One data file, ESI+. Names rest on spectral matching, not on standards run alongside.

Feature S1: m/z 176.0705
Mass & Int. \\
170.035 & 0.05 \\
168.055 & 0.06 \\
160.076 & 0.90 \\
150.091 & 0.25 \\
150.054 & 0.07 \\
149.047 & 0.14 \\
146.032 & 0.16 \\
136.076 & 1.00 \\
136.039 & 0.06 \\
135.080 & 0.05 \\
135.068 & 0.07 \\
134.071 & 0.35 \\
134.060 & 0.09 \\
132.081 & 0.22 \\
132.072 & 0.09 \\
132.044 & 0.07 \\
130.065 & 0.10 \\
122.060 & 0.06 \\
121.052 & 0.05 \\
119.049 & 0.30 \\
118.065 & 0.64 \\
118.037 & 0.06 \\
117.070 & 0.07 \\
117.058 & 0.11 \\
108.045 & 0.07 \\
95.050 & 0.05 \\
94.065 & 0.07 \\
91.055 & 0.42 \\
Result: The ion is C10H10NO2+. Elutes at 8.9 min.
Peak formulas, by exact mass: m/z 149.047 C8H7NO2+• | m/z 136.039 C7H6NO2+ (loss of C3H4) | m/z 134.060 C8H8NO+ (loss of C2H2O) | m/z 132.081 C9H10N+ (loss of CO2) | m/z 132.044 C8H6NO+ (loss of C2H4O) | m/z 130.065 C9H8N+ (loss of CH2O2) | m/z 122.060 C7H8NO+ (loss of C3H2O) | m/z 119.049 C8H7O+ (loss of C2H3NO) | m/z 118.065 C8H8N+ (loss of C2H2O2) | m/z 117.070 C9H9+ (loss of CHNO2) | m/z 117.058 C8H7N+• | m/z 108.045 C6H6NO+ (loss of C4H4O) | m/z 95.050 C6H7O+ (loss of C4H3NO) | m/z 94.065 C6H8N+ (loss of C4H2O2) | m/z 91.055 C7H7+ (loss of C3H3NO2)

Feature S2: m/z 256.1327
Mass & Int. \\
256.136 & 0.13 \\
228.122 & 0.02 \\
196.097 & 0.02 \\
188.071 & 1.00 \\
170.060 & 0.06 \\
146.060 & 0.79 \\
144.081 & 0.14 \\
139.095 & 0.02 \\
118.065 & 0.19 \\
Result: The ion is C16H18NO2+. Elutes at 8.9 min.
Peak formulas, by exact mass: m/z 256.136 precursor | m/z 188.071 C11H10NO2+ (loss of C5H8) | m/z 170.060 C11H8NO+ (loss of C5H10O) | m/z 146.060 C9H8NO+ | m/z 144.081 C10H10N+ | m/z 118.065 C8H8N+

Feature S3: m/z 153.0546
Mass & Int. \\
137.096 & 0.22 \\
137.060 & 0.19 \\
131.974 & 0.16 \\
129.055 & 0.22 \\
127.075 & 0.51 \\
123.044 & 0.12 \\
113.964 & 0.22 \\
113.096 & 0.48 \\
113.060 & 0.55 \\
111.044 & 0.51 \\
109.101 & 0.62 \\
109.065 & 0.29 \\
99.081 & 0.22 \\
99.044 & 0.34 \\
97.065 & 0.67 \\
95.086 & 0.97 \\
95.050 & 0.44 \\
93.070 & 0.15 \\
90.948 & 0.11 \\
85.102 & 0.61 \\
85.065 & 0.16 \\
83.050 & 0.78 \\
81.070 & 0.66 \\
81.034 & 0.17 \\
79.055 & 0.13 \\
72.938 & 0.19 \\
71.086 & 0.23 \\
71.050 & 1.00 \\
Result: The ion is C8H9O3+. Elutes at 8.9 min.
Peak formulas, by exact mass: m/z 123.044 C7H7O2+ (loss of CH2O) | m/z 111.044 C6H7O2+ (loss of C2H2O) | m/z 109.065 C7H9O+ (loss of CO2) | m/z 99.044 C5H7O2+ (loss of C3H2O) | m/z 97.065 C6H9O+ (loss of C2O2) | m/z 95.050 C6H7O+ (loss of C2H2O2) | m/z 83.050 C5H7O+ (loss of C3H2O2) | m/z 81.070 C6H9+ (loss of C2O3) | m/z 81.034 C5H5O+ (loss of C3H4O2) | m/z 79.055 C6H7+ (loss of C2H2O3) | m/z 71.050 C4H7O+ (loss of C4H2O2)

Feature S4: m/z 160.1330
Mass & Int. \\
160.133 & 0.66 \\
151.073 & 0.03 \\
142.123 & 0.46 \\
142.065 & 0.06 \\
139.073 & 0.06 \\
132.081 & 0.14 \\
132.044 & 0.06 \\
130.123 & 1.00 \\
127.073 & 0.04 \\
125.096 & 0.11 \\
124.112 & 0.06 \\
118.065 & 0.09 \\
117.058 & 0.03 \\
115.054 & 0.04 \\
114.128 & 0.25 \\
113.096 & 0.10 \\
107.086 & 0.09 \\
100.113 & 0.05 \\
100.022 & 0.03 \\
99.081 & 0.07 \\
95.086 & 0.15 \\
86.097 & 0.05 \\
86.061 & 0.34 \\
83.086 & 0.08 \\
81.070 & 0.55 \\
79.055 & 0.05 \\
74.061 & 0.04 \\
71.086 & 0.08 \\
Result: The ion is C8H18NO2+. Elutes at 9.0 min.
Peak formulas, by exact mass: m/z 160.133 precursor | m/z 142.123 C8H16NO+ (loss of H2O) | m/z 130.123 C7H16NO+ (loss of CH2O) | m/z 125.096 C8H13O+ (loss of H2O + NH3) | m/z 124.112 C8H14N+ (loss of 2 H2O) | m/z 114.128 C7H16N+ (loss of CH2O2) | m/z 113.096 C7H13O+ (loss of CH5NO) | m/z 107.086 C8H11+ (loss of 2 H2O + NH3) | m/z 100.113 C6H14N+ (loss of C2H4O2) | m/z 99.081 C6H11O+ (loss of C2H7NO) | m/z 95.086 C7H11+ (loss of CH7NO2) | m/z 86.097 C5H12N+ (loss of C3H6O2) | m/z 86.061 C4H8NO+ (loss of C4H10O) | m/z 83.086 C6H11+ (loss of C2H7NO2) | m/z 81.070 C6H9+ (loss of C2H9NO2) | m/z 79.055 C6H7+ (loss of C2H11NO2) | m/z 71.086 C5H11+ (loss of C3H7NO2)

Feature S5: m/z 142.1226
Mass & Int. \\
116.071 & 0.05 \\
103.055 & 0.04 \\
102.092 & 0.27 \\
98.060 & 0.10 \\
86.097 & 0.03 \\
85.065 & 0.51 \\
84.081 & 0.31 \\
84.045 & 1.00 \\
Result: The ion is C8H16NO+. May be an in-source fragment of S4. Elutes at 9.0 min.
Peak formulas, by exact mass: m/z 102.092 C5H12NO+ (loss of C3H4) | m/z 98.060 C5H8NO+ (loss of C3H8) | m/z 85.065 C5H9O+ (loss of C3H7N) | m/z 84.081 C5H10N+ (loss of C3H6O) | m/z 84.045 C4H6NO+ (loss of C4H10)

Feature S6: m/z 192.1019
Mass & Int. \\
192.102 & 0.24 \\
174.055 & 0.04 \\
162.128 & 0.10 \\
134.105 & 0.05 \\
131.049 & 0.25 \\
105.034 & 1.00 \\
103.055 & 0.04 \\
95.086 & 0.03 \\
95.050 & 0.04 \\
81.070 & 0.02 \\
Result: The ion is C11H14NO2+. Elutes at 9.0 min.
Peak formulas, by exact mass: m/z 192.102 precursor | m/z 131.049 C9H7O+ (loss of C2H7NO) | m/z 105.034 C7H5O+ (loss of C4H9NO) | m/z 103.055 C8H7+ (loss of C3H7NO2) | m/z 95.050 C6H7O+ (loss of C5H7NO)

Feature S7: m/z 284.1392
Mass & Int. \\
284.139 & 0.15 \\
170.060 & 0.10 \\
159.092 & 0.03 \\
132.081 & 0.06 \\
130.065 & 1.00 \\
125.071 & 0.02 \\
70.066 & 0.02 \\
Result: [M+H]+, C16H17N3O2, C1(Cc2c[nH]c3ccccc23)NC(=O)C2CCCN2C1=O, cyclo(L-Trp-L-Pro) [level 2]. (Carboxylic acids and derivatives). Elutes at 9.0 min.
Peak formulas, by exact mass: m/z 284.139 precursor | m/z 170.060 C11H8NO+ | m/z 159.092 C10H11N2+ tryptophan immonium | m/z 132.081 C9H10N+ | m/z 130.065 C9H8N+ indolylmethyl (quinolinium) | m/z 125.071 C6H9N2O+ | m/z 70.066 C4H8N+ pyrrolinium (proline/pyrrolidine immonium)

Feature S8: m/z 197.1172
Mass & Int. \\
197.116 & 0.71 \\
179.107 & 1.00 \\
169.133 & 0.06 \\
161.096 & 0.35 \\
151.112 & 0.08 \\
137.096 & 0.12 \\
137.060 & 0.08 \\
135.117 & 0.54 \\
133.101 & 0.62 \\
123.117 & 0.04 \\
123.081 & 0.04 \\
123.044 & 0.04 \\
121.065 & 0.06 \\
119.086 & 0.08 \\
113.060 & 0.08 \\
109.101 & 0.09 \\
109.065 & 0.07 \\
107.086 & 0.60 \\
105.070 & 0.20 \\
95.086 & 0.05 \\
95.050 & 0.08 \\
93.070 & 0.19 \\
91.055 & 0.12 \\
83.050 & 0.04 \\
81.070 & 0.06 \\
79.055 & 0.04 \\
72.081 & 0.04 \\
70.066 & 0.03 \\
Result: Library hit: Loliolide; C11H16O3; [M+H]+; CC1(C)CC(O)CC2(C)OC(=O)C=C12. Elutes at 9.1 min.
Peak formulas, by exact mass: m/z 197.116 precursor | m/z 179.107 C11H15O2+ (loss of H2O) | m/z 161.096 C11H13O+ (loss of 2 H2O) | m/z 151.112 C10H15O+ (loss of CH2O2) | m/z 137.096 C9H13O+ (loss of C2H4O2) | m/z 137.060 C8H9O2+ (loss of C3H8O) | m/z 135.117 C10H15+ (loss of CH2O3) | m/z 133.101 C10H13+ (loss of CH2O2 + H2O) | m/z 123.117 C9H15+ (loss of C2H2O3) | m/z 123.081 C8H11O+ (loss of C3H6O2) | m/z 123.044 C7H7O2+ (loss of C4H10O) | m/z 121.065 C8H9O+ (loss of C3H8O2) | m/z 119.086 C9H11+ (loss of C2H6O3) | m/z 113.060 C6H9O2+ (loss of C5H8O) | m/z 109.101 C8H13+ (loss of C3H4O3) | m/z 109.065 C7H9O+ (loss of C4H8O2) | m/z 107.086 C8H11+ (loss of C3H6O3) | m/z 105.070 C8H9+ (loss of C3H8O3) | m/z 95.086 C7H11+ | m/z 95.050 C6H7O+ | m/z 93.070 C7H9+ | m/z 91.055 C7H7+ | m/z 83.050 C5H7O+ | m/z 81.070 C6H9+ | m/z 79.055 C6H7+

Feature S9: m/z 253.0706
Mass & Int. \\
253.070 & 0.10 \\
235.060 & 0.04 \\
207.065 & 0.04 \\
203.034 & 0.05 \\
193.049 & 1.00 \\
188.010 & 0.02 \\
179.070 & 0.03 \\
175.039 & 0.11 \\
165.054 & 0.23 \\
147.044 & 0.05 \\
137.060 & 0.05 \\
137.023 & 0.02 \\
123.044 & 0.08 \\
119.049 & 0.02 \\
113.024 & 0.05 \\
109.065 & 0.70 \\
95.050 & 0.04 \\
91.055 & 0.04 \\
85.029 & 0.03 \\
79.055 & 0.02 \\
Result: Ion C12H13O6+, likely [M+H]+ of C12H12O6; structure open. Elutes at 9.1 min.
Peak formulas, by exact mass: m/z 253.070 precursor | m/z 235.060 C12H11O5+ (loss of H2O) | m/z 207.065 C11H11O4+ (loss of CH2O2) | m/z 203.034 C11H7O4+ (loss of CH6O2) | m/z 193.049 C10H9O4+ (loss of C2H4O2) | m/z 175.039 C10H7O3+ (loss of C2H6O3) | m/z 165.054 C9H9O3+ (loss of C3H4O3) | m/z 147.044 C9H7O2+ | m/z 137.060 C8H9O2+ | m/z 123.044 C7H7O2+ | m/z 113.024 C5H5O3+ | m/z 109.065 C7H9O+ | m/z 91.055 C7H7+

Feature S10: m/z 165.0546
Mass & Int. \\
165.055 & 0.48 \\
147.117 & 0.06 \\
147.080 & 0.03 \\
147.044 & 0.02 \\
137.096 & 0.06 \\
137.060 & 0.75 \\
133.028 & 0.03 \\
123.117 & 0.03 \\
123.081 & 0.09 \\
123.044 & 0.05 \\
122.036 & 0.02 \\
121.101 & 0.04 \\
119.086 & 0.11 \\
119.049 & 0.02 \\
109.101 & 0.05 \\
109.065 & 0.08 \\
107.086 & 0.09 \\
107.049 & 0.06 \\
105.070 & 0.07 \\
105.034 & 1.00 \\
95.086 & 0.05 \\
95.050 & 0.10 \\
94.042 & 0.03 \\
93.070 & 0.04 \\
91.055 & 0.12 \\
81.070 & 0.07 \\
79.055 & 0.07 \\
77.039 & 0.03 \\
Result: The ion is C9H9O3+. Co-elutes with S9, which gives this ion as a fragment: possibly formed in the source. Elutes at 9.1 min.
Peak formulas, by exact mass: m/z 165.055 precursor | m/z 137.060 C8H9O2+ (loss of CO) | m/z 123.044 C7H7O2+ (loss of C2H2O) | m/z 109.065 C7H9O+ (loss of C2O2) | m/z 107.049 C7H7O+ (loss of C2H2O2) | m/z 105.034 C7H5O+ (loss of C2H4O2) | m/z 95.050 C6H7O+ (loss of C3H2O2) | m/z 93.070 C7H9+ (loss of C2O3) | m/z 91.055 C7H7+ (loss of C2H2O3) | m/z 81.070 C6H9+ (loss of C3O3) | m/z 79.055 C6H7+ (loss of C3H2O3)

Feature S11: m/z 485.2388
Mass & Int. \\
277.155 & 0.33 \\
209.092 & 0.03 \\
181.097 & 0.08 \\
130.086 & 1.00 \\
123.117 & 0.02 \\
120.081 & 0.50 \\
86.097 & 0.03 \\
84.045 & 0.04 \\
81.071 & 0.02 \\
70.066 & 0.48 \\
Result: Ion C25H33N4O6+, likely [M+H]+ of C25H32N4O6; structure open. Elutes at 9.1 min.
Chance of each structure for C25H32N4O6 [M+H]+: 0.18 COC(=O)C1CCCN1C(=O)C(Cc1ccccc1)NC(=O)C1CCCN1C(=O)C1CCC(=O)N1 (in silico) | 0.82 other
Peak formulas, by exact mass: m/z 277.155 C15H21N2O3+ | m/z 181.097 C9H13N2O2+ | m/z 130.086 C6H12NO2+ | m/z 120.081 C8H10N+ | m/z 84.045 C4H6NO+ | m/z 70.066 C4H8N+

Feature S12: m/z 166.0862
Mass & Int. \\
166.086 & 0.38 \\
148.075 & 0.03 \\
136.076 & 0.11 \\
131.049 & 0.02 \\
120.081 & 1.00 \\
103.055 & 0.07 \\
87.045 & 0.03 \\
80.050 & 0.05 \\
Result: Phenylalanine, C9H11NO2, [M+H]+, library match (level 2). SMILES NC(Cc1ccccc1)C(=O)O. Compound class: Organic acids and derivatives > Carboxylic acids and derivatives. Elutes at 9.1 min.
Peak formulas, by exact mass: m/z 166.086 precursor | m/z 131.049 C9H7O+ (loss of H2O + NH3) | m/z 120.081 C8H10N+ (loss of CH2O2) | m/z 103.055 C8H7+ (loss of CH5NO2)

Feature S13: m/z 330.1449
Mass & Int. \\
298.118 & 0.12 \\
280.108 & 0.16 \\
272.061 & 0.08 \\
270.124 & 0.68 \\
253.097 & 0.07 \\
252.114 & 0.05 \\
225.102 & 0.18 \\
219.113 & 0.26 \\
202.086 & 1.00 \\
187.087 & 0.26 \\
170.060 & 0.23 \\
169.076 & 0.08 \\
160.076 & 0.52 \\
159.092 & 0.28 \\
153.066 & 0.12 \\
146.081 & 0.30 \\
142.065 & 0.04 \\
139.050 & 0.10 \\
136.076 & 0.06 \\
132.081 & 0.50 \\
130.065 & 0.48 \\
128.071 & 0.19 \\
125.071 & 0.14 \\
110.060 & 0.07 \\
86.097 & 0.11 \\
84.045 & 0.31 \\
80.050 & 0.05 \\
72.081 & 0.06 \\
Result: Ion C17H20N3O4+, likely [M+H]+ of C17H19N3O4; structure open. Elutes at 9.2 min.
Peak formulas, by exact mass: m/z 280.108 C16H14N3O2+ (loss of CH6O2) | m/z 270.124 C15H16N3O2+ (loss of C2H4O2) | m/z 253.097 C15H13N2O2+ (loss of C2H7NO2) | m/z 252.114 C15H14N3O+ (loss of C2H6O3) | m/z 225.102 C14H13N2O+ | m/z 219.113 C12H15N2O2+ | m/z 202.086 C12H12NO2+ | m/z 187.087 C11H11N2O+ | m/z 170.060 C11H8NO+ | m/z 169.076 C11H9N2+ | m/z 160.076 C10H10NO+ | m/z 159.092 C10H11N2+ | m/z 153.066 C7H9N2O2+ | m/z 146.081 C6H12NO3+ | m/z 139.050 C6H7N2O2+ | m/z 136.076 C8H10NO+ | m/z 132.081 C9H10N+ | m/z 130.065 C9H8N+ | m/z 128.071 C6H10NO2+ | m/z 125.071 C6H9N2O+ | m/z 110.060 C6H8NO+ | m/z 86.097 C5H12N+ | m/z 84.045 C4H6NO+ | m/z 80.050 C5H6N+ | m/z 72.081 C4H10N+

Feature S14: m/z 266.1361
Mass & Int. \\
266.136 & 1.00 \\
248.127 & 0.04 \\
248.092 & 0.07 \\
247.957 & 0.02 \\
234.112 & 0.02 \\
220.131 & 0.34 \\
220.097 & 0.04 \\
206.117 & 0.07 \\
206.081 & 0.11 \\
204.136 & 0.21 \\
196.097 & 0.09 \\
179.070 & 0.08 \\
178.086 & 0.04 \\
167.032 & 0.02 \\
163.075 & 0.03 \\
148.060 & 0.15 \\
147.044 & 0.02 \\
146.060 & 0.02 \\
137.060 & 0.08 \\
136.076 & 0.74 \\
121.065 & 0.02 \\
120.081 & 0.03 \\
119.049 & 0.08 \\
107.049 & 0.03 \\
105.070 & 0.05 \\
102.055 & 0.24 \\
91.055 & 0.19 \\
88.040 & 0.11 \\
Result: Ion C12H21NNaO4+, likely [M+Na]+ of C12H21NO4; structure open. Likely class: Carboxylic acids and derivatives. Elutes at 9.2 min.
Peak formulas, by exact mass: m/z 266.136 precursor | m/z 220.131 C11H19NNaO2+ (loss of CH2O2) | m/z 206.117 C12H16NO2+ (loss of H5NaO2) | m/z 204.136 C11H19NNaO+ (loss of CH2O3) | m/z 196.097 C10H14NO3+ (loss of C2H7NaO) | m/z 179.070 C10H11O3+ (loss of C2H10NNaO) | m/z 178.086 C10H12NO2+ (loss of C2H9NaO2) | m/z 148.060 C5H10NO4+ | m/z 137.060 C8H9O2+ | m/z 136.076 C8H10NO+ | m/z 120.081 C8H10N+ | m/z 119.049 C8H7O+ | m/z 105.070 C8H9+ | m/z 102.055 C4H8NO2+ | m/z 91.055 C7H7+ | m/z 88.040 C3H6NO2+

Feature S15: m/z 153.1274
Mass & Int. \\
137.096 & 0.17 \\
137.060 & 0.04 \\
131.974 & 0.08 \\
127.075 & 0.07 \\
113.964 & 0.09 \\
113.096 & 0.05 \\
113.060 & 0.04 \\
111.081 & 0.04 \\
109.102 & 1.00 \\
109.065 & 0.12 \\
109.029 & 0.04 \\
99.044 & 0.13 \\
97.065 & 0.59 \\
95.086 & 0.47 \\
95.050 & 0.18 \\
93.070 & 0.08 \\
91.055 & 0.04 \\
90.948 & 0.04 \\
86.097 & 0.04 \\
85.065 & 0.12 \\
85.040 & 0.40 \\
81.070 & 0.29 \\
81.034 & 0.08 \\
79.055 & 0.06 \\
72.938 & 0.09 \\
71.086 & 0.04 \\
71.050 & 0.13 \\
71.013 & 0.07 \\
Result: The ion is C10H17O+. Elutes at 9.2 min.
Peak formulas, by exact mass: m/z 137.096 C9H13O+ (loss of CH4) | m/z 113.096 C7H13O+ (loss of C3H4) | m/z 111.081 C7H11O+ (loss of C3H6) | m/z 109.102 C8H13+ (loss of C2H4O) | m/z 109.065 C7H9O+ (loss of C3H8) | m/z 97.065 C6H9O+ (loss of C4H8) | m/z 95.086 C7H11+ (loss of C3H6O) | m/z 95.050 C6H7O+ (loss of C4H10) | m/z 93.070 C7H9+ (loss of C3H8O) | m/z 91.055 C7H7+ (loss of C3H10O) | m/z 85.065 C5H9O+ (loss of C5H8) | m/z 81.070 C6H9+ (loss of C4H8O) | m/z 81.034 C5H5O+ (loss of C5H12) | m/z 79.055 C6H7+ (loss of C4H10O) | m/z 71.050 C4H7O+ (loss of C6H10)

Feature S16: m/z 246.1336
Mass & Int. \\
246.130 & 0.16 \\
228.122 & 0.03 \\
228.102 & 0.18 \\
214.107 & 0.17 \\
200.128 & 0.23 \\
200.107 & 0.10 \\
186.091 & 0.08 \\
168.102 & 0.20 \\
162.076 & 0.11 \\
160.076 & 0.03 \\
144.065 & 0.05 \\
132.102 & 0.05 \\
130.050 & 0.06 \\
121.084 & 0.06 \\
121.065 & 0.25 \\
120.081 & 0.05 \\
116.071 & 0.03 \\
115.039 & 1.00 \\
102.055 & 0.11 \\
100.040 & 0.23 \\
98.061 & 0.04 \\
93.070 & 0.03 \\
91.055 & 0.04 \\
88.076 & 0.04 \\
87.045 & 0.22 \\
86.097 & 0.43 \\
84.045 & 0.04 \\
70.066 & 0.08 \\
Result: Ion C11H20NO5+, likely [M+H]+ of C11H19NO5; structure open. Likely class: Carboxylic acids and derivatives. Elutes at 9.2 min.
Peak formulas, by exact mass: m/z 214.107 C10H16NO4+ (loss of CH4O) | m/z 200.128 C10H18NO3+ (loss of CH2O2) | m/z 168.102 C9H14NO2+ (loss of C2H6O3) | m/z 162.076 C6H12NO4+ (loss of C5H8O) | m/z 144.065 C6H10NO3+ | m/z 132.102 C6H14NO2+ | m/z 130.050 C5H8NO3+ | m/z 121.065 C8H9O+ | m/z 120.081 C8H10N+ | m/z 115.039 C5H7O3+ | m/z 102.055 C4H8NO2+ | m/z 100.040 C4H6NO2+ | m/z 91.055 C7H7+ | m/z 88.076 C4H10NO+ | m/z 87.045 C4H7O2+ | m/z 86.097 C5H12N+ | m/z 84.045 C4H6NO+ | m/z 70.066 C4H8N+

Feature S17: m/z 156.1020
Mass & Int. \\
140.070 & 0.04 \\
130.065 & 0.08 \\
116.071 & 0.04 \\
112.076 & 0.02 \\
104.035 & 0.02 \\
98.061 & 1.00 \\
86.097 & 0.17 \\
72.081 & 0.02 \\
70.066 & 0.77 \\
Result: The ion is C8H14NO2+. Elutes at 9.2 min.
Peak formulas, by exact mass: m/z 98.061 C5H8NO+ (loss of C3H6O) | m/z 86.097 C5H12N+ (loss of C3H2O2) | m/z 70.066 C4H8N+ (loss of C4H6O2)

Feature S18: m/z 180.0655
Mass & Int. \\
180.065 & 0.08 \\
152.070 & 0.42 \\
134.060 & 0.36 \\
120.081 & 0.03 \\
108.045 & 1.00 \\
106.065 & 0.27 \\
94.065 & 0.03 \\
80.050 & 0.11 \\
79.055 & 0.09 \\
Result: The ion is C9H10NO3+. Elutes at 9.2 min.
Chance of each structure: 0.17 2-[2-formyl-5-(hydroxymethyl)pyrrol-1-yl]propanoic acid, CC(C(=O)O)n1c(C=O)ccc1CO as [M+H-H2O]+ (in silico) | 0.04 CC1C(=O)OCc2ccc(C=O)n21 as [M+H]+ | 0.79 other
Peak formulas, by exact mass: m/z 180.065 precursor | m/z 152.070 C8H10NO2+ (loss of CO) | m/z 134.060 C8H8NO+ (loss of CH2O2) | m/z 108.045 C6H6NO+ (loss of C3H4O2) | m/z 106.065 C7H8N+ (loss of C2H2O3) | m/z 80.050 C5H6N+ | m/z 79.055 C6H7+

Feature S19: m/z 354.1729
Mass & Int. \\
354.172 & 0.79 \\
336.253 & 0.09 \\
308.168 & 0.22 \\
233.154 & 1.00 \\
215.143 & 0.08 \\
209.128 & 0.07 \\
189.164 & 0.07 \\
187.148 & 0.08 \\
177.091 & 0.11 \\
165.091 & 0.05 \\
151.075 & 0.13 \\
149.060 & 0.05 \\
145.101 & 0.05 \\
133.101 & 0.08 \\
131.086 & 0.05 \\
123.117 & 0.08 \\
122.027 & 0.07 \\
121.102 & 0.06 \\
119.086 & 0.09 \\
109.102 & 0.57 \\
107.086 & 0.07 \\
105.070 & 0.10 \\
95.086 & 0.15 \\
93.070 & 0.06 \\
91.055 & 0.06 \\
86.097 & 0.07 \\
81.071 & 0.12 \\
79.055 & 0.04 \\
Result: Ion C18H28NO4S+, likely [M+H]+ of C18H27NO4S; structure open. Elutes at 9.3 min.
Peak formulas, by exact mass: m/z 354.172 precursor | m/z 308.168 C17H26NO2S+ (loss of CH2O2) | m/z 233.154 C15H21O2+ | m/z 215.143 C15H19O+ | m/z 189.164 C14H21+ | m/z 187.148 C14H19+ | m/z 177.091 C11H13O2+ | m/z 165.091 C10H13O2+ | m/z 151.075 C9H11O2+ | m/z 149.060 C9H9O2+ | m/z 145.101 C11H13+ | m/z 133.101 C10H13+ | m/z 131.086 C10H11+ | m/z 123.117 C9H15+ | m/z 122.027 C3H8NO2S+ | m/z 121.102 C9H13+ | m/z 119.086 C9H11+ | m/z 109.102 C8H13+ | m/z 107.086 C8H11+ | m/z 105.070 C8H9+ | m/z 95.086 C7H11+ | m/z 93.070 C7H9+ | m/z 91.055 C7H7+ | m/z 86.097 C5H12N+ | m/z 81.071 C6H9+ | m/z 79.055 C6H7+

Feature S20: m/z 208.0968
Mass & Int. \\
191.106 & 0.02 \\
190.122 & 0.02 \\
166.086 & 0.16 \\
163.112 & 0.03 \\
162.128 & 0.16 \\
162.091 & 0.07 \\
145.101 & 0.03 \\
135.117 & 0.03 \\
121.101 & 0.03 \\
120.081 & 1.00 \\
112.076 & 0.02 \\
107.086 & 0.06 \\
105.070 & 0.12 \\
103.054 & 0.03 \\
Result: Tentative: N-acetylphenylalanine (C11H13NO3, [M+H]+), O=C(C)NC(Cc1ccccc1)C(=O)O, or a close isomer. Class: Organic acids and derivatives > Carboxylic acids and derivatives. Elutes at 9.3 min.
Peak formulas, by exact mass: m/z 166.086 C9H12NO2+ (loss of C2H2O) | m/z 162.091 C10H12NO+ (loss of CH2O2) | m/z 120.081 C8H10N+ (loss of C3H4O3) | m/z 103.054 C8H7+

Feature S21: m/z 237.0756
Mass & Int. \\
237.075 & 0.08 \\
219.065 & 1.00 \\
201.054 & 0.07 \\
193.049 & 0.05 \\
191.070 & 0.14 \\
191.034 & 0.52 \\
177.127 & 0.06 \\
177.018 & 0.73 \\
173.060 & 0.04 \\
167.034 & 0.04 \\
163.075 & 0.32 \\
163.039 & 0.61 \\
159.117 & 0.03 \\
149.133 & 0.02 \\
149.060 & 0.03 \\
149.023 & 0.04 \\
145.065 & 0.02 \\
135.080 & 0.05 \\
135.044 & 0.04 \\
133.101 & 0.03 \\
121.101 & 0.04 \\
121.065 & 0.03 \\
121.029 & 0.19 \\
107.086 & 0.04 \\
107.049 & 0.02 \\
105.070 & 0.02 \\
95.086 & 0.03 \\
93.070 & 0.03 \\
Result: The ion is C12H13O5+. Likely class: Isocoumarins and derivatives. Elutes at 9.3 min.
Peak formulas, by exact mass: m/z 237.075 precursor | m/z 219.065 C12H11O4+ (loss of H2O) | m/z 201.054 C12H9O3+ (loss of 2 H2O) | m/z 193.049 C10H9O4+ (loss of C2H4O) | m/z 191.070 C11H11O3+ (loss of CH2O2) | m/z 191.034 C10H7O4+ (loss of C2H6O) | m/z 177.018 C9H5O4+ (loss of C3H8O) | m/z 173.060 C11H9O2+ (loss of CH2O2 + H2O) | m/z 163.075 C10H11O2+ (loss of C2H2O3) | m/z 163.039 C9H7O3+ (loss of C3H6O2) | m/z 135.080 C9H11O+ | m/z 135.044 C8H7O2+ | m/z 121.029 C7H5O2+

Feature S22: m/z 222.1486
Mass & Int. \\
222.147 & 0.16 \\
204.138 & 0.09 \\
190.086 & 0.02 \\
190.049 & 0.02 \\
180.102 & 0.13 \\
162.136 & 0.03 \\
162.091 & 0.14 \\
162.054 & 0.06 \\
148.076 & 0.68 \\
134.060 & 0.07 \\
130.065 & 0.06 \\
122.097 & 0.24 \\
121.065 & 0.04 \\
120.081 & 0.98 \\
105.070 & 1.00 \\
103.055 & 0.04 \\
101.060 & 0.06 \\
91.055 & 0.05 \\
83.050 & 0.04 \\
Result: Tentative composition C13H20NO2+. This ion alone may not settle the call. Elutes at 9.3 min.
Peak formulas, by exact mass: m/z 222.147 precursor | m/z 180.102 C10H14NO2+ (loss of C3H6) | m/z 162.091 C10H12NO+ (loss of C3H8O) | m/z 148.076 C9H10NO+ (loss of C4H10O) | m/z 134.060 C8H8NO+ (loss of C5H12O) | m/z 122.097 C8H12N+ | m/z 120.081 C8H10N+ | m/z 105.070 C8H9+ | m/z 103.055 C8H7+ | m/z 101.060 C5H9O2+ | m/z 91.055 C7H7+

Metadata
Organisms in the study include: Fungi, Bacteria, Eukaryota
Preparation in this study: Sediment extracts analysed by UHPLC coupled to Q Exactive Orbitrap mass spectrometer.
Study design: Ocean sediments from the Arctic and the Gulf of Maine were profiled by untargeted metabolomics. The runs are single environmental samples with no treatment groups.
Material: ocean sediment
Method: UHPLC Q Exactive Orbitrap
Study: Ocean Sediments
Accession: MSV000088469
